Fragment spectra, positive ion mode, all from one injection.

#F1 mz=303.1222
69.0334	2
97.0642	1
107.0489	3
113.0595	55	C6H9O2+ loss of C11H10O3
123.0438	5	C7H7O2+ loss of C10H12O3
137.0595	100	C8H9O2+ loss of C9H10O3
138.0630	5
139.0388	2
147.0437	3
149.0595	1
151.0388	11	C8H7O3+ loss of C9H12O2
151.0751	2
165.0543	2
167.0699	6	C9H11O3+ loss of C8H8O2
181.0495	1
183.0800	2
211.0749	2
243.1012	2
257.0459	2
257.0698	2
271.0963	2
303.1178	3
-> Likely formula C17H18O5 ([M+H]+, ion C17H19O5+). Estimated probability 0.95. It comes off at 1.3 min.

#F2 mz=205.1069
60.0446	11
69.0335	4	C4H5O+ loss of C5H12O4
73.0283	4	C3H5O2+ loss of C6H12O3
79.0541	6	C6H7+ loss of C3H10O5
81.0698	14	C6H9+ loss of C3H8O5
85.0282	4	C4H5O2+ loss of C5H12O3
95.0854	18	C7H11+ loss of C2H6O5
97.0646	4
99.0440	4	C5H7O2+ loss of C4H10O3
105.0698	9	C8H9+ loss of CH8O5
109.0646	4
116.0527	4
121.0646	4	C8H9O+ loss of CH8O4
123.0803	100	C8H11O+ loss of CH6O4
124.0836	4
139.9818	9
140.9818	7
141.0908	20	C8H13O2+ loss of CH2O2 + H2O
141.9781	9
145.0647	5
145.1009	5
147.0414	18
149.0232	13
151.0751	65	C9H11O2+ loss of 3 H2O
159.1167	5
163.1106	6
169.0856	40	C9H13O3+ loss of 2 H2O
187.0964	33	C9H15O4+ loss of H2O
-> Likely formula C9H16O5 ([M+H]+, ion C9H17O5+). Estimated probability 0.99. It comes off at 1.3 min.

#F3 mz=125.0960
55.0181	5	C3H3O+ loss of C5H10
55.0545	15	C4H7+ loss of C4H6O
67.0543	3	C5H7+ loss of C3H6O
69.0335	20	C4H5O+ loss of C4H8
69.0698	8	C5H9+ loss of C3H4O
79.0542	22	C6H7+ loss of C2H6O
80.0494	21
81.0334	3	C5H5O+ loss of C3H8
81.0698	19	C6H9+ loss of C2H4O
82.0650	2
83.0490	46	C5H7O+ loss of C3H6
83.0854	5	C6H11+ loss of C2H2O
84.0443	4
84.9596	15
91.0542	4	C7H7+ loss of CH6O
97.0284	13
97.0647	28	C6H9O+ loss of C2H4
97.1011	4	C7H13+ loss of CO
98.0599	5
102.9703	4
105.0697	4
107.0488	4
107.0854	63	C8H11+ loss of H2O
108.0443	8
108.0888	4
109.0644	3	C7H9O+ loss of CH4
111.0440	2
125.0960	100	precursor
-> The ion is C8H13O+. May be an in-source fragment. Estimated probability 1.00. It comes off at 1.0 min.

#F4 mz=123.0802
53.0389	2
55.0180	3
55.0545	2
65.0386	1
67.0542	24	C5H7+ loss of C3H4O
68.0494	1
69.0335	2
79.0176	6	C5H3O+ loss of C3H8
79.0542	10	C6H7+ loss of C2H4O
80.0493	9
81.0333	3
81.0698	31	C6H9+ loss of C2H2O
82.0732	1
83.0602	1
88.0229	5
93.0698	7	C7H9+ loss of CH2O
95.0490	65	C6H7O+ loss of C2H4
95.0854	35	C7H11+ loss of CO
96.0442	15
96.0522	3
96.0805	1
96.0887	1
105.0335	3
105.0696	5	C8H9+ loss of H2O
106.0289	1
108.0568	1
112.0393	5
123.0802	100	precursor
-> The ion is C8H11O+. Estimated probability 1.00. It comes off at 1.4 min.

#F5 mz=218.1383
71.0491	2
93.0697	2
95.0491	2
95.0854	2
99.0439	19	C5H7O2+ loss of C5H13NO2
105.0334	2
109.1012	2
113.0597	2
119.0854	2
123.0802	5	C8H11O+ loss of C2H9NO3
125.0596	3
127.0752	5	C7H11O2+ loss of C3H9NO2
137.0958	5	C9H13O+ loss of CH7NO3
141.0907	4
144.0807	8
145.0842	4
147.0802	2
155.1064	10	C9H15O2+ loss of CH5NO2
165.0908	22	C10H13O2+ loss of 2 H2O + NH3
176.9714	6
183.1013	100	C10H15O3+ loss of H2O + NH3
184.1047	6
194.9433	18
194.9818	4
195.9430	2
199.9963	2
201.1120	3
212.9539	2
-> Likely formula C10H16O4 ([M+NH4]+, ion C10H20NO4+). Estimated probability 0.99. It comes off at 1.5 min.

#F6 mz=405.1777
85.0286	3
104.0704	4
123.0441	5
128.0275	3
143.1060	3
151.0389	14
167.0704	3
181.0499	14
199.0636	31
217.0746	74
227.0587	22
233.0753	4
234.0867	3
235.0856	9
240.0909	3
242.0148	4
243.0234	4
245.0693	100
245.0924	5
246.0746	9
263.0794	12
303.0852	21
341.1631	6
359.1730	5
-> Not annotated. It comes off at 0.9 min.

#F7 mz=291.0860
69.0334	1
95.0490	4	C6H7O+ loss of C9H8O5
97.0282	1
97.0648	1
101.0596	1
109.0645	1
123.0439	45	C7H7O2+ loss of C8H8O4
123.0804	1
137.0235	1
137.0598	1
139.0388	100	C7H7O3+ loss of C8H8O3
140.0423	4
147.0437	15	C9H7O2+ loss of C6H8O4
151.0389	2	C8H7O3+ loss of C7H8O3
151.0757	1
161.0592	3	C10H9O2+ loss of C5H6O4
165.0544	19	C9H9O3+ loss of C6H6O3
176.1182	2
179.0701	3	C10H11O3+ loss of C5H4O3
181.0495	1	C9H9O4+ loss of C6H6O2
207.0645	9	C11H11O4+ loss of C4H4O2
226.9228	8
249.0736	1
249.9780	2
267.8824	4
267.9897	6
285.8930	2
291.0879	10	precursor
-> [M+H]+ of epicatechin (C15H14O6); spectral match. Oc1cc(O)c2c(c1)OC(c1ccc(O)c(O)c1)C(O)C2 Could also be 3`,4,4`,5,7-Pentahydroxyflavan (Oc1cc(O)c2c(c1)OC(c1ccc(O)c(O)c1)CC2O). Class: Flavonoids. It comes off at 0.7 min.

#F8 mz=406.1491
86.0598	2
87.0441	9	C4H7O2+
104.0705	29	C4H10NO2+
123.0440	13	C7H7O2+
137.0594	2
139.0387	7	C7H7O3+
147.0441	3
151.0387	57	C8H7O3+
152.0423	2
153.0546	2
163.0381	2
165.0543	7	C9H9O3+
181.0230	2
181.0492	9	C9H9O4+
193.0495	3
222.9319	1
285.0755	3
303.0854	100	C16H15O6+ loss of C4H9NO2
304.0898	11
315.0460	2
366.1310	9
-> Likely formula C20H23NO8 ([M+H]+, ion C20H24NO8+). Class: Flavonoids. Estimated probability 0.95. It comes off at 1.4 min.
Ranked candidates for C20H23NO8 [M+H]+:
- 0.20 O=C(O)CCCNCc1c(O)cc(O)c2c1OC(c1ccc(O)c(O)c1)C(O)C2 (in silico)
- 0.80 not listed

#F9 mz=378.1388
61.0288	1
67.0462	1
69.0337	1
71.0494	1
85.0283	13	C4H5O2+
95.0492	5	C6H7O+
97.0279	4
121.0653	1
123.0439	18	C7H7O2+
125.0957	2
127.0386	3
137.0603	1
140.0465	50	C7H8O3+•
145.0491	2
145.0653	1
149.0599	1
151.0389	1
155.0700	79	C8H11O3+
156.0738	5
173.0807	6	C8H13O4+
180.0862	2
181.0488	10	C9H9O4+ loss of C6H15NO6
181.0859	1
199.0599	100	C9H11O5+ loss of C6H13NO5
200.0632	6
233.1944	1
274.9926	1
313.1044	1
-> [M+NH4]+ of C15H20O10: Glucosyringic acid, COc1cc(C(=O)O)cc(OC)c1OC1OC(CO)C(O)C(O)C1O, or an isomer much like it. Class: Tannins. Estimated probability 0.94. It comes off at 0.8 min.
Ranked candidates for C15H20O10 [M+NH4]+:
- 0.40 Glucosyringic acid, COc1cc(C(=O)O)cc(OC)c1OC1OC(CO)C(O)C(O)C1O
- 0.12 Benzoic acid + 1O, 2MeO, O-Hex, COc1cc(C(=O)OC2OC(CO)C(O)C(O)C2O)cc(OC)c1O
- 0.48 not listed

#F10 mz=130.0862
55.0545	5	C4H7+ loss of C2H5NO2
56.0497	15	C3H6N+ loss of C3H6O2
57.0337	6	C3H5O+ loss of C3H7NO
57.0701	4
67.0542	4
69.0699	3
70.0651	5	C4H8N+ loss of C2H4O2
71.0491	15	C4H7O+ loss of C2H5NO
74.0963	4	C4H12N+ loss of C2O2
77.9986	4
78.9969	3
83.0491	4
83.0855	3
84.0443	100	C4H6NO+ loss of C2H6O
84.0807	8	C5H10N+ loss of CH2O2
85.0283	29	C4H5O2+ loss of C2H7N
85.0647	15	C5H9O+ loss of CH3NO
87.0039	40
87.0441	4
88.0756	3
96.0091	5
97.0075	39
103.0542	11
111.0803	3
113.0595	4	C6H9O2+ loss of NH3
113.9636	10
120.0234	12
130.0861	20	precursor
-> The ion is C6H12NO2+. Estimated probability 1.00. It comes off at 0.6 min.

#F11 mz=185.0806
75.0440	1	C3H7O2+ loss of C6H6O2
84.9595	7
85.0647	1
93.0698	1
97.0646	1
102.9699	2
107.0853	1
109.0646	2
110.0360	3
111.0439	2	C6H7O2+ loss of C3H6O2
121.1011	1
123.0438	1	C7H7O2+ loss of C2H6O2
125.0595	31	C7H9O2+ loss of C2H4O2
126.0627	3
139.0386	2	C7H7O3+ loss of C2H6O
139.0751	2
143.9966	2
149.0960	1
153.0543	100	C8H9O3+ loss of CH4O
154.0621	27	C8H10O3+•
155.0675	2
162.0069	1
166.0948	1
167.1068	2
170.0570	7
185.0805	49	precursor
-> [M+H]+, C9H12O4, COc1cc(O)cc(OC)c1OC, 3,4,5-Trimethoxyphenol [level 2]. Compound class: Benzenoids / Phenols. It comes off at 1.6 min.

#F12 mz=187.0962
67.0543	13	C5H7+ loss of C4H8O4
71.0491	12	C4H7O+ loss of C5H8O3
79.0542	13	C6H7+ loss of C3H8O4
81.0698	55	C6H9+ loss of C3H6O4
83.0854	9	C6H11+ loss of C3H4O4
85.0283	14	C4H5O2+ loss of C5H10O2
85.0648	12	C5H9O+ loss of C4H6O3
88.0214	23
95.0854	39	C7H11+ loss of C2H4O4
97.0647	11	C6H9O+ loss of C3H6O3
99.0440	15	C5H7O2+ loss of C4H8O2
99.0804	19	C6H11O+ loss of C3H4O3
105.0697	13	C8H9+ loss of CH6O4
107.0853	9	C8H11+ loss of CH4O4
109.0646	24	C7H9O+ loss of C2H6O3
113.0231	13	C5H5O3+ loss of C4H10O
113.0596	8	C6H9O2+ loss of C3H6O2
119.9751	10
123.0802	100	C8H11O+ loss of CH2O2 + H2O
123.1164	14
125.0594	8	C7H9O2+ loss of C2H6O2
127.0388	14	C6H7O3+ loss of C3H8O
127.0752	25	C7H11O2+ loss of C2H4O2
141.0908	55	C8H13O2+ loss of CH2O2
151.0751	42	C9H11O2+ loss of 2 H2O
169.0856	34	C9H13O3+ loss of H2O
181.9506	8
187.0969	25	precursor
-> Likely formula C9H14O4 ([M+H]+, ion C9H15O4+). Estimated probability 0.94. It comes off at 1.0 min.

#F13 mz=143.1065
55.0545	15	C4H7+ loss of C4H8O2
57.0701	9	C4H9+ loss of C4H6O2
59.0493	4
67.0543	4	C5H7+ loss of C3H8O2
69.0334	12	C4H5O+ loss of C4H10O
69.0699	6	C5H9+ loss of C3H6O2
71.0491	100	C4H7O+ loss of C4H8O
72.0524	3
73.0647	15	C4H9O+ loss of C4H6O
79.0178	6
79.0542	5	C6H7+ loss of C2H8O2
81.0698	7	C6H9+ loss of C2H6O2
83.0490	15	C5H7O+ loss of C3H8O
83.0854	14	C6H11+ loss of C2H4O2
85.0283	4	C4H5O2+ loss of C4H10
85.0646	55	C5H9O+ loss of C3H6O
97.0074	7
97.0282	7
97.0646	13	C6H9O+ loss of C2H6O
97.1010	27	C7H13+ loss of CH2O2
98.0598	7
107.0854	54	C8H11+ loss of 2 H2O
108.0887	4
120.0234	50
125.0231	26
125.0594	6
125.0959	46	C8H13O+ loss of H2O
143.1064	24	precursor
-> The ion is C8H15O2+. Estimated probability 1.00. It comes off at 0.7 min.

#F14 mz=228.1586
71.0492	19	C4H7O+ loss of C8H15NO2
81.0698	26	C6H9+ loss of C6H13NO3
83.0855	13	C6H11+ loss of C6H11NO3
93.0697	13	C7H9+ loss of C5H13NO3
95.0489	14	C6H7O+ loss of C6H15NO2
95.0855	28	C7H11+ loss of C5H11NO3
99.0440	25	C5H7O2+ loss of C7H15NO
99.0803	17	C6H11O+ loss of C6H11NO2
100.1120	50
105.9345	13
107.0855	13	C8H11+ loss of C4H11NO3
109.0649	16	C7H9O+ loss of C5H13NO2
109.1011	36	C8H13+ loss of C4H9NO3
116.0705	17
123.0803	100	C8H11O+ loss of C4H11NO2
125.0960	13	C8H13O+ loss of C4H9NO2
128.9506	26
133.1010	28	C10H13+ loss of C2H9NO3
146.9615	22
151.1115	30	C10H15O+ loss of C2H7NO2
163.9400	66
163.9644	25
165.0908	55	C10H13O2+ loss of C2H9NO
181.9505	67
186.9534	31
193.1219	15	C12H17O2+ loss of H2O + NH3
204.9662	16
209.1533	19
-> The ion is C12H22NO3+. Estimated probability 0.99. It comes off at 1.0 min.

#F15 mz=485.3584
84.0807	9	C5H10N+
102.0912	100	C5H12NO+
103.0943	2
123.1165	9	C9H15+
128.1070	4
140.0678	2
162.0755	4
184.1694	52	C11H22NO+
185.1730	2
202.1070	10	C9H16NO4+
302.1951	14	C15H28NO5+ loss of C11H21NO
324.2150	2
345.2352	3
385.2697	9	C20H37N2O5+ loss of C6H12O
415.8959	2
485.3575	65	precursor
-> Likely formula C26H48N2O6 ([M+H]+, ion C26H49N2O6+). Class: Piperidines. Estimated probability 0.98. It comes off at 0.9 min.
Ranked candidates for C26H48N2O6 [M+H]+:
- 0.49 CC1(C)CC(OC(=O)CCC(=O)OC2CC(C)(C)N(CCO)C(C)(C)C2)CC(C)(C)N1CCO
- 0.05 CCON1C(C)(C)CC(OC(=O)CCC(=O)OC2CC(C)(C)N(OCC)C(C)(C)C2)CC1(C)C
- 0.46 not listed

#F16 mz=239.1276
59.0493	15	C3H7O+ loss of C10H12O3
71.0492	6	C4H7O+ loss of C9H12O3
81.0698	9	C6H9+ loss of C7H10O4
89.0596	100	C4H9O2+ loss of C9H10O2
95.0491	13	C6H7O+ loss of C7H12O3
95.0853	9	C7H11+ loss of C6H8O4
97.0647	6	C6H9O+ loss of C7H10O3
99.0440	8	C5H7O2+ loss of C8H12O2
105.0334	41	C7H5O+ loss of C6H14O3
109.0645	10	C7H9O+ loss of C6H10O3
111.0804	8	C7H11O+ loss of C6H8O3
123.0805	7	C8H11O+ loss of C5H8O3
133.0858	40	C6H13O3+ loss of C7H6O
153.0907	8	C9H13O2+ loss of C4H6O2
161.0961	7	C11H13O+ loss of C2H6O3
163.0752	28	C10H11O2+ loss of C3H8O2
175.0744	8	C11H11O2+ loss of C2H8O2
179.0699	14	C10H11O3+ loss of C3H8O
179.1059	8	C11H15O2+ loss of C2H4O2
181.0861	7	C10H13O3+ loss of C3H6O
193.0856	13	C11H13O3+ loss of C2H6O
195.1224	17
198.0002	6
203.1065	7	C13H15O2+ loss of 2 H2O
216.0110	11
221.0797	19
221.1165	13	C13H17O3+ loss of H2O
239.1253	21	precursor
-> Likely formula C13H18O4 ([M+H]+, ion C13H19O4+). Estimated probability 0.81. It comes off at 1.0 min.

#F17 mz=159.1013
55.0180	2
55.9346	2
67.0543	2
69.0698	1
71.0491	3
72.9370	2
79.0541	2
81.0698	16	C6H9+ loss of C2H6O3
85.0283	2
90.9476	1
95.0854	15	C7H11+ loss of CH2O2 + H2O
97.0647	100	C6H9O+ loss of C2H6O2
98.0680	5
99.0439	6	C5H7O2+ loss of C3H8O
99.0803	19	C6H11O+ loss of C2H4O2
113.0596	3
113.0959	4
113.9635	7
117.9592	2
123.0802	12	C8H11O+ loss of 2 H2O
128.9505	3
131.9741	5
135.9451	1
141.0908	60	C8H13O2+ loss of H2O
142.0943	4
146.9611	3
153.9556	2
159.1010	2	precursor
-> Likely formula C8H14O3 ([M+H]+, ion C8H15O3+). Estimated probability 0.96. It comes off at 1.0 min.

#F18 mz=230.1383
67.0543	22	C5H7+ loss of C6H13NO4
71.0492	26	C4H7O+ loss of C7H13NO3
72.0807	56
81.0697	28	C6H9+ loss of C5H11NO4
85.0646	31	C5H9O+ loss of C6H11NO3
86.0963	75
90.0912	77
95.0491	29	C6H7O+ loss of C5H13NO3
95.0854	38	C7H11+ loss of C4H9NO4
97.0648	38	C6H9O+ loss of C5H11NO3
99.0441	26	C5H7O2+ loss of C6H13NO2
107.0854	66	C8H11+ loss of C3H9NO4
109.0649	24	C7H9O+ loss of C4H11NO3
109.1012	23	C8H13+ loss of C3H7NO4
111.0802	22	C7H11O+ loss of C4H9NO3
116.0705	69
125.0960	21	C8H13O+ loss of C3H7NO3
130.1225	100
133.1009	24	C10H13+ loss of CH7NO4
159.0232	23
167.1065	29	C10H15O2+ loss of CH5NO2
173.0384	25
175.0177	24
177.0332	28
191.0498	35
193.1226	24
213.0699	26
230.1386	82	precursor
-> The ion is C11H20NO4+. Estimated probability 0.99. It comes off at 0.9 min.

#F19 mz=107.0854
53.0388	3
65.0387	5	C5H5+ loss of C3H6
67.0543	5	C5H7+ loss of C3H4
79.0542	70	C6H7+ loss of C2H4
80.0493	4
80.0574	3
88.0755	2
91.0541	78	C7H7+ loss of CH4
92.0574	3
92.0622	2
95.0489	6
105.0698	35
107.0854	100	precursor
-> The ion is C8H11+. May be an in-source fragment. Estimated probability 1.00. It comes off at 0.8 min.

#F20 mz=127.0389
53.0388	1	C4H5+ loss of C2H2O3
55.0181	1	C3H3O+ loss of C3H4O2
55.0545	1	C4H7+ loss of C2O3
57.0337	1	C3H5O+ loss of C3H2O2
67.0543	1
69.0335	1	C4H5O+ loss of C2H2O2
71.0491	3	C4H7O+ loss of C2O2
79.0542	2
80.0494	1
81.0334	7	C5H5O+ loss of CH2O2
81.0698	12
82.0651	2
82.0729	1
83.0490	14	C5H7O+ loss of CO2
84.0521	1
85.0283	10	C4H5O2+ loss of C2H2O
85.0646	3
99.0440	2	C5H7O2+ loss of CO
99.0803	4
100.0756	1
109.0283	18	C6H5O2+ loss of H2O
109.0647	5
109.1011	1
110.0315	1
110.0599	1
127.0388	100	precursor
-> The ion is C6H7O3+. Estimated probability 1.00. It comes off at 0.6 min.

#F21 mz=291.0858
95.0489	2	C6H7O+ loss of C9H8O5
119.0490	2	C8H7O+ loss of C7H8O5
123.0438	49	C7H7O2+ loss of C8H8O4
124.0470	2
139.0387	100	C7H7O3+ loss of C8H8O3
140.0420	3
147.0437	16	C9H7O2+ loss of C6H8O4
151.0386	2	C8H7O3+ loss of C7H8O3
161.0593	4	C10H9O2+ loss of C5H6O4
163.0385	2	C9H7O3+ loss of C6H8O3
165.0543	19	C9H9O3+ loss of C6H6O3
169.0491	2	C8H9O4+ loss of C7H6O2
179.0699	3	C10H11O3+ loss of C5H4O3
181.0492	1	C9H9O4+ loss of C6H6O2
189.0543	1	C11H9O3+ loss of C4H6O3
207.0648	10	C11H11O4+ loss of C4H4O2
249.0751	2	C13H13O5+ loss of C2H2O
273.0745	2
291.0856	9	precursor
-> [M+H]+, C15H14O6, Oc1cc(O)c2c(c1)OC(c1ccc(O)c(O)c1)C(O)C2, epicatechin [level 2] The spectrum does not separate it from 3`,4,4`,5,7-Pentahydroxyflavan (Oc1cc(O)c2c(c1)OC(c1ccc(O)c(O)c1)CC2O). Class: Phenylpropanoids and polyketides / Flavonoids. It comes off at 1.4 min.

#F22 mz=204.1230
60.0446	53
81.0698	41	C6H9+ loss of C3H9NO4
83.0490	14	C5H7O+ loss of C4H11NO3
85.0283	14	C4H5O2+ loss of C5H13NO2
86.0963	21
95.0854	12	C7H11+ loss of C2H7NO4
97.0284	13	C5H5O2+ loss of C4H13NO2
97.0648	14	C6H9O+ loss of C3H9NO3
99.0440	18	C5H7O2+ loss of C4H11NO2
99.0803	17	C6H11O+ loss of C3H7NO3
109.0646	46	C7H9O+ loss of C2H9NO3
114.0548	14
121.0645	18	C8H9O+ loss of CH9NO3
123.0801	26	C8H11O+ loss of CH7NO3
125.0596	12	C7H9O2+ loss of C2H9NO2
125.0958	14	C8H13O+ loss of CH5NO3
126.0551	15
127.0752	37	C7H11O2+ loss of C2H7NO2
132.1018	30
139.0752	13	C8H11O2+ loss of CH7NO2
139.9820	76
141.0908	100	C8H13O2+ loss of CH5NO2
149.0232	20
151.0753	21	C9H11O2+ loss of 2 H2O + NH3
169.0857	91	C9H13O3+ loss of H2O + NH3
180.9967	13
185.0808	13
187.0964	52	C9H15O4+ loss of NH3
-> The ion is C9H18NO4+. Estimated probability 1.00. It comes off at 0.6 min.

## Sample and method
Instrument: Q Exactive
Run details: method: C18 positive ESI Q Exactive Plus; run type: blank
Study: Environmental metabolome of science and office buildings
